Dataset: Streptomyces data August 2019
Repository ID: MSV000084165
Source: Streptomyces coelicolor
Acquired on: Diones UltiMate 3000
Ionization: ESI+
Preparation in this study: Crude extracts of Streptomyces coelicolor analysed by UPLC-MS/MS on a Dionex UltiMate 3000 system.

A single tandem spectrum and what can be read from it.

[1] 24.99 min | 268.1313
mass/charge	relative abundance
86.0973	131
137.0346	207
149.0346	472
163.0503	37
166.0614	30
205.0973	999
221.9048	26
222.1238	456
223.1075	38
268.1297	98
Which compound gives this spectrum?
Ion C12H18N3O4+, likely [M+H]+ of C12H17N3O4; structure open. Likely class: Carboxylic acids and derivatives.
Peak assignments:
  m/z 86.0973 C5H12N+
  m/z 137.0346 C6H5N2O2+
  m/z 149.0346 C7H5N2O2+
  m/z 205.0973 C11H13N2O2+
  m/z 222.1238 C11H16N3O2+
  m/z 268.1297 C12H18N3O4+ (precursor)
